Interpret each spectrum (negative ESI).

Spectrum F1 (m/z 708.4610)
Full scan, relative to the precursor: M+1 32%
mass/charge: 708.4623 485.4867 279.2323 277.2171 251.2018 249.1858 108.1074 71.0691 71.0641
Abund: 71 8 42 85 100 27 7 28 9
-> C39H67NO8P-; most likely C39H68NO8P as [M-H]-. No structure assigned. Class: Glycerophospholipids. Eluted at 9.4 min. Energy setting: 21.5.

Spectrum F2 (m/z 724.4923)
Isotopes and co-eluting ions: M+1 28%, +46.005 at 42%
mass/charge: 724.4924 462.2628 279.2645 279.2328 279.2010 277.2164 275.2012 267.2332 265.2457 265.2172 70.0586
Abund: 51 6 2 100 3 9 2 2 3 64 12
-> C40H71NO8P-; most likely C40H72NO8P as [M-H]-. No structure assigned. Class: Glycerophospholipids. Eluted at 11.3 min. Energy setting: 21.5.

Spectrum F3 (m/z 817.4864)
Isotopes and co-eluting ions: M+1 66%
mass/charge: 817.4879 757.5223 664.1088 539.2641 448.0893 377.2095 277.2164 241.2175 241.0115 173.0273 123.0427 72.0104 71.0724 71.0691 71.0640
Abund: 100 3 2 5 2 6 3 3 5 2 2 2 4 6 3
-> [M-H]- of PI 15:0_18:3, C42H75O13P (rule-based lipid annotation). Eluted at 9.3 min. Energy setting: 21.5.

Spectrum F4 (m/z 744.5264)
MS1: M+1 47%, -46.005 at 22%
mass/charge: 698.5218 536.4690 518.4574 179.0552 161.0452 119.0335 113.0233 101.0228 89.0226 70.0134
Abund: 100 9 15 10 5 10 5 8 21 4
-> The ion is C40H74NO11-. Class: Sphingolipids. Eluted at 10.2 min. Energy setting: 21.5.

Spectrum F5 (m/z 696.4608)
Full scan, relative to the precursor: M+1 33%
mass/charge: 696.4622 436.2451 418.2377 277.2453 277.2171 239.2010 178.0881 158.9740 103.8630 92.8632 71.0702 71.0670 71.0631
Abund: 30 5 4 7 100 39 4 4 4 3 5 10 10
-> Ion formula probably C38H67NO8P-. Eluted at 10.1 min. Energy setting: 21.5.

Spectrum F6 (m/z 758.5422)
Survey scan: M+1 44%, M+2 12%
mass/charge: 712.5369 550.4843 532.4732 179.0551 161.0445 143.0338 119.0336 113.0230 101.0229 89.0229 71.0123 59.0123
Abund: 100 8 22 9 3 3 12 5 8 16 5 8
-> The ion is C41H76NO11-. Class: Sphingolipids. Eluted at 11.2 min. Energy setting: 21.5.

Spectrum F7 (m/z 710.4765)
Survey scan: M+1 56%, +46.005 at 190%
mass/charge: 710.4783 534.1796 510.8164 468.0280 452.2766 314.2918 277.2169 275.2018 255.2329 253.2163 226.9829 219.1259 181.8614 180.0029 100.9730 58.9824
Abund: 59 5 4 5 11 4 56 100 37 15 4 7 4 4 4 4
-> C39H69NO8P-; most likely C39H70NO8P as [M-H]-. No structure assigned. Class: Glycerophospholipids. Eluted at 10.9 min. Energy setting: 21.5.

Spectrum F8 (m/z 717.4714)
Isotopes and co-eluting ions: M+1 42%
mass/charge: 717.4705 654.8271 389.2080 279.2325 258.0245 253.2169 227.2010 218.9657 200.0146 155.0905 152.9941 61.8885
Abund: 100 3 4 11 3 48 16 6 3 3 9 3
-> The ion is C38H70O10P-. Class: Glycerophospholipids. Eluted at 10.2 min. Energy setting: 21.5.

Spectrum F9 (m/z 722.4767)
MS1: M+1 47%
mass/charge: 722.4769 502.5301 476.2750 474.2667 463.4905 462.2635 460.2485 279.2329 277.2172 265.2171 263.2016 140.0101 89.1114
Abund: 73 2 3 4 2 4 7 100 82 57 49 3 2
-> C40H69NO8P-; most likely C40H70NO8P as [M-H]-. No structure assigned. Class: Glycerophospholipids. Eluted at 10.2 min. Energy setting: 21.5.

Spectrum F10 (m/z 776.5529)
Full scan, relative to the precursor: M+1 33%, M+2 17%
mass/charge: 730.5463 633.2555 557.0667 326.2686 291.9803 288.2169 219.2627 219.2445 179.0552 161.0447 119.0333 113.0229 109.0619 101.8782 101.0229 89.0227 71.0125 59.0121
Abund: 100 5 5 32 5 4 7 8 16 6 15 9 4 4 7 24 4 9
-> The ion is C41H78NO12-. Eluted at 10.4 min. Energy setting: 21.5.

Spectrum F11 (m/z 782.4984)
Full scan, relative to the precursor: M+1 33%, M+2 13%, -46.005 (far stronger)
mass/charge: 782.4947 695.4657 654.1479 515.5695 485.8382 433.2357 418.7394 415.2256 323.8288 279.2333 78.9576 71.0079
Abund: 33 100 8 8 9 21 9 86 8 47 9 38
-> Lipid: PS 18:2_18:2 (C42H74NO10P, [M-H]-). Eluted at 10.8 min. Energy setting: 21.5.

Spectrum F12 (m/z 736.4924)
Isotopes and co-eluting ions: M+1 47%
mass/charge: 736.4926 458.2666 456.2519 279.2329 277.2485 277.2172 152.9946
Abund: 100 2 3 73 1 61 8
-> C41H71NO8P-; most likely C41H72NO8P as [M-H]-. No structure assigned. Class: Glycerophospholipids. Eluted at 8.8 min. Energy setting: 21.5.

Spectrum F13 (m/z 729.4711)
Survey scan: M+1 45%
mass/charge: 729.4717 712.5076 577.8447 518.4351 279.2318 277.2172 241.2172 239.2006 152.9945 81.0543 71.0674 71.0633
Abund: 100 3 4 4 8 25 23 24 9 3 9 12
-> phosphatidylglycerol (or its isomer BMP); PG 33:3; C39H71O10P; [M-H]-. Only the total of carbons and double bonds is known. Eluted at 10.2 min. Energy setting: 21.5.

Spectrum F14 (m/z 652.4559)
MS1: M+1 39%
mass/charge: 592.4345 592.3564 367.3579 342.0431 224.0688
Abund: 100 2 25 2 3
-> LPC 24:0, C32H66NO7P, [M+HCOO]-; lysophosphatidylcholine by its class-specific fragments. Eluted at 10.4 min. Energy setting: 21.5.

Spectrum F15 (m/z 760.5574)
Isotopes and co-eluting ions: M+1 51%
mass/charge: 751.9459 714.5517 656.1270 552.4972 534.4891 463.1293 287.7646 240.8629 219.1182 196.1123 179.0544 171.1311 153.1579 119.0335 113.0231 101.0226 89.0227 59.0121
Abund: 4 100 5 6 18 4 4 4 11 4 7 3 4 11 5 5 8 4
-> The ion is C41H78NO11-. Class: Sphingolipids. Eluted at 12.2 min. Energy setting: 21.5.

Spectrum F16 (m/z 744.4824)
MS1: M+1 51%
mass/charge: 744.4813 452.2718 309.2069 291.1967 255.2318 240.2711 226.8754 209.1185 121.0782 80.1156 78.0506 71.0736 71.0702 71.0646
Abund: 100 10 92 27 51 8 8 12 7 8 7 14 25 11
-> C39H71NO10P-; most likely C39H72NO10P as [M-H]-. No structure assigned. Class: Glycerophospholipids. Eluted at 7.9 min. Energy setting: 21.5.

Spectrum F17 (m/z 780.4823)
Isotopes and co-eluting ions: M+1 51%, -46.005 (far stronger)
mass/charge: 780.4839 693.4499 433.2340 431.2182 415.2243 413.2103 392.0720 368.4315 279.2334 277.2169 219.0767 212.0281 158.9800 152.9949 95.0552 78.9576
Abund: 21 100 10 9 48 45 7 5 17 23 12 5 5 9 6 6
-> PS 18:2_18:3, C42H72NO10P, [M-H]-; phosphatidylserine by its class-specific fragments. Eluted at 9.7 min. Energy setting: 21.5.

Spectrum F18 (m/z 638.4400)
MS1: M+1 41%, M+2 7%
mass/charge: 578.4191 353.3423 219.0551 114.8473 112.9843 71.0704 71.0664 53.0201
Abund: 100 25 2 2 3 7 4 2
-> LPC 23:0, C31H64NO7P, [M+HCOO]-; lysophosphatidylcholine by its class-specific fragments. Eluted at 9.5 min. Energy setting: 21.5.

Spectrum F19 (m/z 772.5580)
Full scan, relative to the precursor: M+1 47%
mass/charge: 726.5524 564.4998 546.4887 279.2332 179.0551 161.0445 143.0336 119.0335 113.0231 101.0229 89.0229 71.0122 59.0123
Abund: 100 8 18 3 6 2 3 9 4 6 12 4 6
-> The ion is C42H78NO11-. Class: Sphingolipids. Eluted at 12.0 min. Energy setting: 21.5.

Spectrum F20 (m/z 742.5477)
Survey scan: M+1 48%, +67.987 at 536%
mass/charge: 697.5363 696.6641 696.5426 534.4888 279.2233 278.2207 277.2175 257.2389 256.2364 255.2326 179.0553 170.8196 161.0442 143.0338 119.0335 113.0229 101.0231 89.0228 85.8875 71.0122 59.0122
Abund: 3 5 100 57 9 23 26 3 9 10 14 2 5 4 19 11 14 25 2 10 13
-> The ion is C41H76NO10-. Class: Sphingolipids. Eluted at 11.7 min. Energy setting: 21.5.

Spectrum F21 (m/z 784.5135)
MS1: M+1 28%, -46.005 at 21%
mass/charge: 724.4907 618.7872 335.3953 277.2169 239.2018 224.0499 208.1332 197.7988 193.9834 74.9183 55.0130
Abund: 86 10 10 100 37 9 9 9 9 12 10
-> PC 15:1_18:3, C41H74NO8P, [M+HCOO]-; phosphatidylcholine by its class-specific fragments. Eluted at 10.0 min. Energy setting: 21.5.

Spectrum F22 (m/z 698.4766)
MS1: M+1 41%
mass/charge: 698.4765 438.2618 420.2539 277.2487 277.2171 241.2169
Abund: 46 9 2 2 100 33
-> Ion formula probably C38H69NO8P-. Eluted at 10.9 min. Energy setting: 21.5.

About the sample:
Organism: Solanum lycopersicum
Instrument: Thermo Q Exactive Plus Orbitrap
Sample: extract: isopropanol/chloroform/methanol lipid extraction; material: roots; method: C30 reversed phase, negative mode; treatment: control (no waterlogging); strain: Moneymaker
Title: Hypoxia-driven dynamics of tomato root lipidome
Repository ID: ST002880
